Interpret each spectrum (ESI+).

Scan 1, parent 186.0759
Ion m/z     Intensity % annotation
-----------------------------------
60.0449     6           C2H6NO+
81.0338     6           C5H5O+
84.0445     8           C4H6NO+
84.0810     10          C5H10N+
84.9598     14
88.0214     9
96.0443     24          C5H6NO+ (C3H6O3 lost)
102.9702    6
126.0550    53          C6H8NO2+ (C2H4O2 lost)
138.0549    100         C7H8NO2+ (CH4O2 lost)
144.0655    54          C6H10NO3+ (C2H2O lost)
168.0651    31          C8H10NO3+ (H2O lost)
170.0815    6
186.0762    42          C8H12NO4+ (precursor)
Best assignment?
The ion is C8H12NO4+. Class: Organooxygen compounds. Confidence 1.00. Elutes at 13 s.

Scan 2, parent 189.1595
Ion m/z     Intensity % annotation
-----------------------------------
58.0655     4           C3H8N+
60.0812     36          C3H10N+
70.0653     2
72.0445     2
72.0810     74          C4H10N+
73.0843     6
84.0808     100         C5H10N+
85.0841     3
100.0756    62          C5H10NO+ (C4H11NO lost)
101.0084    2
101.0789    6
112.1119    3
114.0913    9           C6H12NO+ (C3H9NO lost)
117.1021    8           C5H13N2O+ (C4H8O lost)
119.0189    6
129.0031    6
129.1021    8           C6H13N2O+ (C3H8O lost)
130.0497    4
130.0862    74          C6H12NO2+ (C3H9N lost)
131.0898    3
143.0190    2
144.1383    5           C8H18NO+ (CH3NO lost)
147.0139    11
166.0018    4
171.1491    30          C9H19N2O+ (H2O lost)
172.1530    6
184.0123    14
189.1598    34          C9H21N2O2+ (precursor)
Identity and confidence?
The ion is C9H21N2O2+. Confidence 1.00. Elutes at 15 s.

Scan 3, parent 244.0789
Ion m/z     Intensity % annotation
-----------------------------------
58.0655     1           C3H8N+
60.0812     3           C3H10N+
70.0654     2           C4H8N+
84.0809     11          C5H10N+
95.0854     1
101.1072    1
104.1068    1           C5H14NO+
116.0705    1
124.0369    2           C4H7NNaO2+
129.1021    1
138.0913    1
143.0312    2           C4H8NaO4+
147.1129    1
148.0371    1
156.1019    1
184.0453    1
184.0970    3
192.9863    1
196.0578    1
197.1649    1
203.0523    2           C6H12NaO6+ (C2H3N lost)
215.1751    1
219.9853    1
220.9814    4
226.0686    18          C8H13NNaO5+ (H2O lost)
226.1549    1
227.0718    1
244.0790    100         C8H15NNaO6+ (precursor)
Which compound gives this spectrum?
Ion C8H15NNaO6+, likely [M+Na]+ of C8H15NO6; structure open. Class: Organooxygen compounds. Confidence 0.99. Elutes at 15 s.
Chance of each structure for C8H15NO6 [M+Na]+: N-Acetyl-D-Mannosamine, CC(=O)NC(C=O)C(O)C(O)C(O)CO: 30% | N-acetylglucosamine, CC(=O)NC1C(O)OC(CO)C(O)C1O: 8% | CN(C=O)C1C(O)OC(CO)C(O)C1O: 3% | N#CCC(O)C(O)C(O)C(O)C(O)CO (in silico): 3% | other: 56%

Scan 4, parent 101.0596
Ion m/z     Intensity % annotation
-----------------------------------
53.0391     1
55.0547     100         C4H7+ (CH2O2 lost)
56.0499     55
57.0339     4
57.0532     4
58.9982     2
59.0495     32          C3H7O+ (C2H2O lost)
72.0810     7
77.0085     1
82.0138     2
82.0652     2
83.0492     16          C5H7O+ (H2O lost)
84.0444     3
101.0596    29          C5H9O2+ (precursor)
What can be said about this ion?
Ion C5H9O2+, likely [M+H]+ of C5H8O2; structure open. Confidence 0.98. Elutes at 18 s.
Chance of each structure for C5H8O2 [M+H]+: 5-valerolactone, O=C1CCCCO1: 25% | 4-pentenoic acid, C=CCCC(=O)O: 5% | Gamma-Valerolactone, CC1CCC(=O)O1: 5% | Glutaraldehyde, O=CCCCC=O: 3% | other: 62%

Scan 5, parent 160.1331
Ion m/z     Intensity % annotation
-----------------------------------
55.0547     9           C4H7+
58.0655     3           C3H8N+
59.0495     2           C3H7O+
59.0733     3
60.0812     34          C3H10N+
61.0845     1
70.0654     1
83.0492     5           C5H7O+ (C3H11NO lost)
96.0807     1
101.0597    37          C5H9O2+ (C3H9N lost)
102.0629    1
103.0238    1
114.0912    1
116.0471    1
132.0197    1
133.0344    6
151.0450    1
160.1331    100         C8H18NO2+ (precursor)
Identity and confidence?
The ion is C8H18NO2+. Confidence 1.00. Elutes at 18 s.

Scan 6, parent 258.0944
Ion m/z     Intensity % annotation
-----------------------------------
70.0654     6           C4H8N+
72.0809     1
84.0443     1
84.0808     27          C5H10N+
89.1073     1
127.0498    1
130.0499    1
141.1017    1
159.0762    1
169.0971    1
171.0634    1
187.1076    3
195.1125    5
213.1233    18
226.0679    1
240.0855    1
258.0945    100         C9H17NNaO6+ (precursor)
What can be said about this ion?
The ion is C9H17NNaO6+. Another ion of the same compound would help confirm this. Confidence 0.92. Elutes at 20 s.

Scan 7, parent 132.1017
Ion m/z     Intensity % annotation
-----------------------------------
58.0655     3
59.0733     3
61.0110     2
69.0701     12          C5H9+ (CH5NO2 lost)
72.0810     2
85.0841     2
86.0964     100         C5H12N+ (CH2O2 lost)
87.0262     4
87.0997     3
90.0549     13          C3H8NO2+ (C3H6 lost)
114.0913    2
132.1018    18          C6H14NO2+ (precursor)
What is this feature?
The ion is C6H14NO2+. Confidence 1.00. Elutes at 21 s.

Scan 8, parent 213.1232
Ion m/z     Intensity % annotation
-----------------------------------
70.0654     100         C4H8N+
71.0687     2
84.0808     5           C5H10N+
98.0600     1
116.0705    25          C5H10NO2+ (C5H7NO lost)
131.0189    6
149.0295    1
185.0293    1
185.0654    1
194.0798    2
195.1125    3
196.0602    1
213.1233    33          C10H17N2O3+ (precursor)
What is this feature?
The ion is C10H17N2O3+. Class: Carboxylic acids and derivatives. Confidence 1.00. Elutes at 22 s.

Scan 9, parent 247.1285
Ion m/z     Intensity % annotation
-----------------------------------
55.0547     4
56.9653     5
70.0655     4           C4H8N+
72.0810     26          C4H10N+
84.0444     8           C4H6NO+
84.0808     17          C5H10N+
85.0285     3
86.0965     100         C5H12N+
87.0997     3
100.0757    10          C5H10NO+
101.0597    15          C5H9O2+
112.1120    5           C7H14N+
118.0862    16          C5H12NO2+
129.1021    4
130.0499    6           C5H8NO3+
130.0862    5           C6H12NO2+
148.0604    4           C5H10NO4+ (C5H9NO lost)
156.9809    5
158.0811    4           C7H12NO3+ (C3H7NO2 lost)
172.0967    3
174.9913    42
184.0963    5           C9H14NO3+ (CH5NO2 lost)
193.0019    36
200.1283    5
202.1079    3
229.1542    10
230.1024    10          C10H16NO5+ (NH3 lost)
247.1305    9           C10H19N2O5+ (precursor)
Best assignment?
Ion C10H19N2O5+, likely [M+H]+ of C10H18N2O5; structure open. Class: Carboxylic acids and derivatives. Confidence 0.97. Elutes at 22 s.

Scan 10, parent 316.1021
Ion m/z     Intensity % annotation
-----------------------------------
60.0448     30          C2H6NO+
70.0654     21
85.0285     25          C4H5O2+
96.0443     11          C5H6NO+
120.0444    13          C7H6NO+
121.0283    100         C7H5O2+
122.0600    21          C7H8NO+
123.0440    17          C7H7O2+
132.0443    11          C8H6NO+
134.0600    15
136.0390    14          C7H6NO2+
138.0549    18          C7H8NO2+
150.0549    40          C8H8NO2+
151.0389    78          C8H7O3+
152.0704    11          C8H10NO2+
166.0499    15          C8H8NO3+
167.0338    38          C8H7O4+
168.0653    10          C8H10NO3+
174.9913    45
178.0499    34          C9H8NO3+
179.0338    92          C9H7O4+
182.0448    24          C8H8NO4+
193.0018    40
196.0604    43          C9H10NO4+
197.0444    33          C9H9O5+
214.0711    13          C9H12NO5+
275.0070    12
316.1013    43          C13H18NO8+ (precursor)
Annotation?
Level 3: related to the [M+H-2H2O]+ ion of N-acetylneuraminate, CC(=O)NC1C(O)CC(O)(C(=O)O)OC1C(O)C(O)CO, with +C2H2O (+42.0106 Da). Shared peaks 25, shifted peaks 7. That gives C13H18NO8+. Treat the relationship as a lead only. Elutes at 23 s.

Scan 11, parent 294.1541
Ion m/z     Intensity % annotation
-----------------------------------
70.0654     10          C4H8N+
72.0810     6           C4H10N+
84.0808     16          C5H10N+
86.0965     24          C5H12N+
88.0393     100         C3H6NO2+
97.0285     7           C5H5O2+
98.0965     5           C6H12N+
102.0913    28          C5H12NO+
110.0713    5
116.1068    5           C6H14NO+
122.0714    7
126.0550    5           C6H8NO2+
130.0859    6           C6H12NO2+
132.1017    13          C6H14NO2+
138.0547    6           C7H8NO2+
143.0578    4
144.1018    73          C7H14NO2+
164.1071    6           C10H14NO+
174.9915    5
193.0016    4
210.1122    12          C11H16NO3+ (CH8O4 lost)
212.1286    8           C11H18NO3+ (CH6O4 lost)
230.1388    37          C11H20NO4+ (CH2O2 + H2O lost)
247.1062    5
248.1494    10          C11H22NO5+ (CH2O2 lost)
258.1336    33          C12H20NO5+ (2 H2O lost)
276.1436    46          C12H22NO6+ (H2O lost)
294.1502    12
Identity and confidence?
Ion C12H24NO7+, likely [M+H]+ of C12H23NO7; structure open. Class: Carboxylic acids and derivatives. Confidence 0.97. Elutes at 23 s.

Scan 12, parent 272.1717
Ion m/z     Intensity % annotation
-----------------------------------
56.0499     7
60.0561     14
70.0654     100         C4H8N+
72.0810     12          C4H10N+
84.0808     16          C5H10N+
86.0965     10
98.0600     6           C5H8NO+
112.0869    16          C5H10N3+
116.0706    28          C5H10NO2+
140.0817    5           C6H10N3O+
157.1082    10          C6H13N4O+
158.0299    15
158.0925    9           C6H12N3O2+
171.0768    9
173.0922    15
175.1189    46          C6H15N4O2+ (C5H7NO lost)
176.0403    10
190.0559    7
190.0922    6
195.1126    7           C10H15N2O2+ (CH7N3O lost)
203.0399    9
213.1234    19          C10H17N2O3+ (CH5N3 lost)
226.0922    10
244.1029    16
254.0870    8
254.1609    8           C11H20N5O2+ (H2O lost)
255.1463    13
272.1715    96          C11H22N5O3+ (precursor)
What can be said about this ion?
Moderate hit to Prolylarginine, N=C(N)NCCCC(NC(=O)C1CCCN1)C(=O)O; C11H21N5O3 as [M+H]+. The formula is firmer than the structure. Belongs to Organic acids and derivatives / Carboxylic acids and derivatives. Elutes at 24 s.

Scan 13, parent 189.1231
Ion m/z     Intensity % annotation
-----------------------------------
55.0547     12          C4H7+
58.0656     9           C3H8N+
60.0812     33          C3H10N+
70.0654     19          C4H8N+
72.0810     95          C4H10N+
84.0445     11          C4H6NO+
84.0808     100         C5H10N+
86.0965     100         C5H12N+
88.0758     15          C4H10NO+
100.0756    78          C5H10NO+ (C3H7NO2 lost)
101.0597    22          C5H9O2+ (C3H8N2O lost)
107.0008    22
112.0756    9           C6H10NO+ (C2H7NO2 lost)
114.0913    28          C6H12NO+ (C2H5NO2 lost)
126.0913    33          C7H12NO+ (CH5NO2 lost)
128.0705    15          C6H10NO2+ (C2H7NO lost)
129.1021    23          C6H13N2O+ (C2H4O2 lost)
130.0497    20          C5H8NO3+ (C3H9N lost)
130.0862    67          C6H12NO2+ (C2H5NO lost)
142.1225    15
144.1019    32          C7H14NO2+ (CH3NO lost)
144.1382    18
162.0547    10
170.0636    16
170.1174    20
171.1491    50
172.0966    11          C8H14NO3+ (NH3 lost)
189.1208    10
What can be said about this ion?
Ion C8H17N2O3+, likely [M+H]+ of C8H16N2O3; structure open. Confidence 0.82. Elutes at 24 s.
Chance of each structure for C8H16N2O3 [M+H]+: N-alpha-acetyllysine, CC(=O)NC(CCCCN)C(=O)O: 6% | 2-(5-aminopentanoylamino)propanoic acid, CC(NC(=O)CCCCN)C(=O)O: 6% | Ala-Val, CC(N)C(=O)NC(C(=O)O)C(C)C: 5% | 2-(3-aminopropanoylamino)-3-methylbutanoic acid, CC(C)C(NC(=O)CCN)C(=O)O: 3% | other: 80%

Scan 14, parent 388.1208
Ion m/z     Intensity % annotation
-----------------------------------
70.0654     91          C4H8N+
72.0811     27          C4H10N+
84.0444     26          C4H6NO+
84.0808     71          C5H10N+
86.0600     9           C4H8NO+
86.0964     26          C5H12N+
102.0552    8           C4H8NO2+
110.0708    8
116.0705    21          C5H10NO2+
129.1019    23
130.0502    11          C5H8NO3+
130.0858    16          C6H12NO2+
147.0762    8
147.1124    10
169.0971    8
175.1188    17
179.1177    9
185.0423    9           C6H10NaO5+
209.1285    8
213.1227    9
229.1546    8
238.1549    8
304.1642    8
314.0826    18
338.0848    23
344.1323    9           C13H23NNaO8+ (CO2 lost)
356.0947    100         C13H19NNaO9+ (CH4O lost)
388.1212    24          C14H23NNaO10+ (precursor)
What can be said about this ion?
The ion is C14H23NNaO10+. Another ion of the same compound would help confirm this. Confidence 0.96. Elutes at 24 s.

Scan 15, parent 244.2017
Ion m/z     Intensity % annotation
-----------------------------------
70.0654     58          C4H8N+
72.0446     4           C3H6NO+
72.0810     8           C4H10N+
84.0445     5           C4H6NO+
84.0808     56          C5H10N+
86.0600     6           C4H8NO+
86.0964     5           C5H12N+
100.0756    72          C5H10NO+
101.1072    7           C5H13N2+
112.0868    3
114.0913    85          C6H12NO+
116.0705    9           C5H10NO2+
128.0706    4           C6H10NO2+
128.1068    8           C7H14NO+
129.1021    16          C6H13N2O+
130.0862    10          C6H12NO2+
132.0654    6
147.0762    3
147.1127    16          C6H15N2O2+ (C6H11N lost)
185.1650    3
209.1282    4
226.0699    4
226.1200    3
226.1553    5
227.1021    3
227.1395    3
227.1755    5           C12H23N2O2+ (NH3 lost)
244.2016    100         C12H26N3O2+ (precursor)
Identity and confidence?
The ion is C12H26N3O2+. Confidence 0.95. Elutes at 24 s.

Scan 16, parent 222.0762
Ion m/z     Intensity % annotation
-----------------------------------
70.0654     7           C4H8N+
72.0810     6
74.0603     5           C3H8NO+
84.0445     7           C4H6NO+
84.0807     4
110.0964    3
126.0549    11          C6H8NO2+ (C5H4O2 lost)
128.0704    3
130.0651    12          C9H8N+ (C2H4O4 lost)
131.0187    4
132.0443    5           C8H6NO+ (C3H6O3 lost)
138.0548    20          C7H8NO2+ (C4H4O2 lost)
144.0652    8
145.0494    5           C6H9O4+ (C5H3N lost)
154.0347    12
157.0762    7
158.0599    21          C10H8NO+ (CH2O2 + H2O lost)
168.0653    4
175.0865    52
176.0706    100         C10H10NO2+ (CH2O2 lost)
177.0244    6
177.0744    6
182.0297    6
200.0402    16
203.0816    3
204.0659    3
204.0860    4
222.0762    86          C11H12NO4+ (precursor)
Identity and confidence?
The ion is C11H12NO4+. Confidence 0.92. Elutes at 25 s.

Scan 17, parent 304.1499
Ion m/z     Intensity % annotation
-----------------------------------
70.0654     28          C4H8N+
71.0494     12          C4H7O+
72.0810     33          C4H10N+
84.0446     14          C4H6NO+
84.0809     38          C5H10N+
86.0965     42          C5H12N+
96.0444     30          C5H6NO+
98.0601     26          C5H8NO+
99.0440     13          C5H7O2+
102.0550    12          C4H8NO2+
114.0550    32          C5H8NO2+
116.0705    21          C5H10NO2+
126.0549    32          C6H8NO2+
129.1021    11          C6H13N2O+
130.0862    13          C6H12NO2+
133.0608    14          C4H9N2O3+
141.0657    12          C6H9N2O2+
141.1020    9           C7H13N2O+
143.1178    13          C7H15N2O+
144.0654    10          C6H10NO3+
157.0968    10          C7H13N2O2+
159.0761    12          C6H11N2O3+
174.9912    8
175.1192    10
185.0921    100         C8H13N2O3+
186.0760    15          C8H12NO4+
244.1731    10
286.1397    32          C12H20N3O5+ (H2O lost)
Identity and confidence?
Ion C12H22N3O6+, likely [M+H]+ of C12H21N3O6; structure open. Confidence 0.94. Elutes at 25 s.

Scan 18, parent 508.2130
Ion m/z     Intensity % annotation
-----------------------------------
68.0498     1
70.0654     5           C4H8N+
72.0806     1
81.0336     2
84.0445     12          C4H6NO+
84.0809     1
85.0280     1
96.0444     43          C5H6NO+
97.0282     1
97.0477     1
98.0599     6           C5H8NO+
105.8575    1
108.0441    2
116.0707    5           C5H10NO2+
126.0549    100         C6H8NO2+
127.0582    4
138.0550    27          C7H8NO2+
144.0657    15          C6H10NO3+
162.0754    2
168.0658    9           C8H10NO3+
186.0768    10          C8H12NO4+
198.0753    2
204.0861    12          C8H14NO5+
213.0857    1
287.1249    2
305.1334    17          C12H21N2O7+
306.1390    1
368.2770    1
What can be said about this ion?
Ion C20H34N3O12+, likely [M+H]+ of C20H33N3O12; structure open. Confidence 0.98. Elutes at 26 s.
Chance of each structure: (NAG)(MUR)-A, CC(=O)NC1C(OC2C(CO)OC(O)C(N)C2OC(C)C(=O)NC(C)C(=O)O)OC(CO)C(O)C1O as [M+H-H2O]+: 9% | CC(=O)NC1C(O)OC(CO)C(O)C1OC(C)C(=O)NC(C)C(=O)NC(CCCC(=O)O)C(=O)O as [M+H]+ (in silico): 5% | CC(=O)NC1C(OC2C3COC(O3)C(N)C2OC(C)C(=O)NC(C)C(=O)O)OC(CO)C(O)C1O as [M+H]+ (in silico): 4% | (G)(NAM)-A, CC(=O)NC1C(O)OC(CO)C(OC2OC(CO)C(O)C(O)C2N)C1OC(C)C(=O)NC(C)C(=O)O as [M+H-H2O]+: 3% | other: 79%

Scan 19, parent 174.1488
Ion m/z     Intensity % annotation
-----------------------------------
56.9652     2
57.0451     1
58.0655     9           C3H8N+
59.0734     7
60.0560     8
60.0812     32          C3H10N+
69.0702     5           C5H9+
70.0654     12          C4H8N+
71.0606     2
72.0810     1
73.0650     2           C4H9O+
82.0652     1
84.0443     1
86.0600     1
87.0441     3           C4H7O2+ (C5H13N lost)
97.0648     1
104.0705    1           C4H10NO2+ (C5H10 lost)
112.0756    2           C6H10NO+ (C3H10O lost)
112.0868    1
114.0549    1
115.0867    1
116.0705    7           C5H10NO2+ (C4H10 lost)
128.0705    6
128.9855    1
130.0973    3
146.9960    1
158.0923    2
174.1487    100         C9H20NO2+ (precursor)
What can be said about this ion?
The ion is C9H20NO2+. Confidence 0.99. Elutes at 26 s.

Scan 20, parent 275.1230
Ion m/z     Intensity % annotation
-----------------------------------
60.0447     7           C2H6NO+
70.0654     90          C4H8N+
72.0810     11          C4H10N+
84.0445     10          C4H6NO+
84.0808     15          C5H10N+
85.0285     14          C4H5O2+
86.0965     17          C5H12N+
88.0393     7           C3H6NO2+
98.0600     6           C5H8NO+
112.0756    100         C6H10NO+
115.0866    7           C5H11N2O+
116.0707    6           C5H10NO2+
121.0283    20          C7H5O2+
126.0548    10          C6H8NO2+
130.0860    8           C6H12NO2+
132.1020    8           C6H14NO2+
138.0549    25          C7H8NO2+
156.9804    6
159.0276    6
167.0340    10          C8H7O4+
174.9913    63
175.1076    6           C7H15N2O3+
193.0019    57
197.0920    18          C9H13N2O3+ (C2H6O3 lost)
210.1122    8
212.1283    6
230.1387    21
258.1329    14
Annotation?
Ion C11H19N2O6+, likely [M+H]+ of C11H18N2O6; structure open. Class: Carboxylic acids and derivatives. Confidence 0.96. Elutes at 26 s.
Chance of each structure for C11H18N2O6 [M+H]+: CC(=O)NCCCC(NC(=O)CCC(=O)O)C(=O)O (in silico): 7% | CC(=O)NC(CCCNC(=O)CCC(=O)O)C(=O)O (in silico): 5% | other: 88%

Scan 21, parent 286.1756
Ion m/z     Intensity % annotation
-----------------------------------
70.0654     79          C4H8N+
72.0810     35          C4H10N+
84.0446     6           C4H6NO+
84.0809     17          C5H10N+
86.0964     10          C5H12N+
100.0756    7           C5H10NO+
106.0285    6           C6H4NO+
110.0713    6           C5H8N3+
112.0756    13          C6H10NO+
116.0705    10          C5H10NO2+
122.0712    4
124.0392    43          C6H6NO2+
124.0756    4
126.0912    4           C7H12NO+
128.0706    4           C6H10NO2+
129.1020    8           C6H13N2O+
140.0706    10          C7H10NO2+
141.0660    4           C6H9N2O2+
142.0865    8           C7H12NO2+
169.0604    4
169.1332    16          C9H17N2O+
171.1488    4           C9H19N2O+
185.0921    27          C8H13N2O3+
187.1076    100         C8H15N2O3+ (C5H9NO lost)
188.1120    6
197.0553    4
197.1283    11          C10H17N2O2+ (C3H7NO2 lost)
286.1756    19          C13H24N3O4+ (precursor)
What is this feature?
Ion C13H24N3O4+, likely [M+H]+ of C13H23N3O4; structure open. Confidence 0.99. Elutes at 28 s.

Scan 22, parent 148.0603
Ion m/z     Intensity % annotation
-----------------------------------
56.0499     3           C3H6N+ (C2H4O4 lost)
60.0812     2
65.0389     2
72.0810     7
73.0843     7
84.0444     100         C4H6NO+ (CH2O2 + H2O lost)
84.0808     45
85.0284     2           C4H5O2+ (CH5NO2 lost)
85.0477     3
85.0647     4
85.0841     4
88.0393     1
91.0542     7
101.1152    4
102.0549    24          C4H8NO2+ (CH2O2 lost)
103.0535    3
113.1153    3
119.0490    24
120.0522    5
121.0645    2
123.9644    2
125.9608    1
130.0285    3
130.0498    26          C5H8NO3+ (H2O lost)
130.0861    13
130.1421    1
131.0541    2
148.0604    4           C5H10NO4+ (precursor)
Best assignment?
Formula C5H9NO4, ion [M+H]+. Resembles glutamic acid (NC(CCC(=O)O)C(=O)O) but not peak for peak; possibly an isomer. Belongs to Carboxylic acids and derivatives. Elutes at 28 s.

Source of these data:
Organism or sample type: Homo sapiens
Acquired on: Q Exactive
Preparation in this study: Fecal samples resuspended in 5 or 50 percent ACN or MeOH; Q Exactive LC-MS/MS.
Material: feces
Extract: 5% methanol
Dataset: Fecal characterization test dataset
